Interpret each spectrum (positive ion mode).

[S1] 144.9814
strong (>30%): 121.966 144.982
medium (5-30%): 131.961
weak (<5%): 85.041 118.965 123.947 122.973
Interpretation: Unknown. Eluted at 10.5 min.

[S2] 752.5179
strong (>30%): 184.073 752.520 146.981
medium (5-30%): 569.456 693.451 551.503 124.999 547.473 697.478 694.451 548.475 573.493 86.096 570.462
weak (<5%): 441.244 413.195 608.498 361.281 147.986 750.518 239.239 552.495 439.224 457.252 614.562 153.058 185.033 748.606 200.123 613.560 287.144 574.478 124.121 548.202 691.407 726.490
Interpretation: Composition C40H76NNaO8P+; not identified further. Another ion of the same compound would help confirm this. (p = 0.94). Eluted at 10.5 min.
Assigned peaks: 86.096 C5H12N+; 146.981 C2H5NaO4P+; 551.503 C35H67O4+; 752.520 C40H76NNaO8P+ (precursor)

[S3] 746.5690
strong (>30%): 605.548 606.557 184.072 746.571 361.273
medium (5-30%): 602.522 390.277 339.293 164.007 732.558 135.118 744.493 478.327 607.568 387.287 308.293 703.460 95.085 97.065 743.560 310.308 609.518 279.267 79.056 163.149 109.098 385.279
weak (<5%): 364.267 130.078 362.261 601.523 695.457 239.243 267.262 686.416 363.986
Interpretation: Composition C41H81NO8P+; not identified further. (p = 0.99). Eluted at 11.9 min.
Assigned peaks: 95.085 C7H11+; 97.065 C6H9O+; 184.072 C5H15NO4P+; 279.267 C19H35O+; 308.293 C20H38NO+; 310.308 C20H40NO+; 339.293 C24H37N+•; 361.273 C23H37O3+; 387.287 C25H39O3+; 478.327 C24H49NO6P+; 602.522 C35H73NO4P+; 605.548 C39H73O4+; 606.557 C35H77NO4P+; 607.568 C39H75O4+; 609.518 C34H74O6P+; 746.571 C41H81NO8P+ (precursor)

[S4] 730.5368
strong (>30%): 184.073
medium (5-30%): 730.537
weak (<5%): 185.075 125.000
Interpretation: Likely formula C40H76NO8P ([M+H]+, ion C40H77NO8P+). Class: Glycerophospholipids. (p = 0.94). Eluted at 11.1 min.
Assigned peaks: 184.073 C5H15NO4P+; 730.537 C40H77NO8P+ (precursor)

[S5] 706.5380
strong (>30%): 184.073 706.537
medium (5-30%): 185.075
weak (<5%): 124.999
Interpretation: Likely formula C38H76NO8P ([M+H]+, ion C38H77NO8P+). (p = 1.00). Eluted at 12.1 min.
Assigned peaks: 124.999 C2H6O4P+; 184.073 C5H15NO4P+; 706.537 C38H77NO8P+ (precursor)

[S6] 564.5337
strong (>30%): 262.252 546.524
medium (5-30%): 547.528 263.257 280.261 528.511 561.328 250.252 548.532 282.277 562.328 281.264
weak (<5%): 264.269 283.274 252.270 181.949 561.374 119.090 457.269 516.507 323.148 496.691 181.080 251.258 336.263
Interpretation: Likely formula C36H69NO3 ([M+H]+, ion C36H70NO3+). Class: Sphingolipids. (p = 0.98). Eluted at 12.5 min.
Assigned peaks: 250.252 C17H32N+; 262.252 C18H32N+; 264.269 C18H34N+; 280.261 C18H34NO+; 282.277 C18H36NO+; 528.511 C36H66NO+ (2 H2O lost); 546.524 C36H68NO2+ (H2O lost)

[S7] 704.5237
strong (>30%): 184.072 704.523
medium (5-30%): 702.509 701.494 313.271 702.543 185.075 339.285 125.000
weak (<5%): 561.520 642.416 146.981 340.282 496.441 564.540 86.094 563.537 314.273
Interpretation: Likely formula C38H74NO8P ([M+H]+, ion C38H75NO8P+). Class: Glycerophospholipids. (p = 0.93). Eluted at 10.1 min.
Assigned peaks: 125.000 C2H6O4P+; 184.072 C5H15NO4P+; 313.271 C19H37O3+; 561.520 C37H69O3+; 704.523 C38H75NO8P+ (precursor)

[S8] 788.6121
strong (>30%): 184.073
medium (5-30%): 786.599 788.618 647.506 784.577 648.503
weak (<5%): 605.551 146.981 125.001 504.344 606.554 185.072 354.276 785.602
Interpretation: Likely formula C44H86NO8P ([M+H]+, ion C44H87NO8P+). (p = 0.91). Eluted at 10.3 min.
Assigned peaks: 184.073 C5H15NO4P+; 788.618 C44H87NO8P+ (precursor)

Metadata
Source: Mus musculus
Acquired on: maXis
Title: CalTech murine model autism study
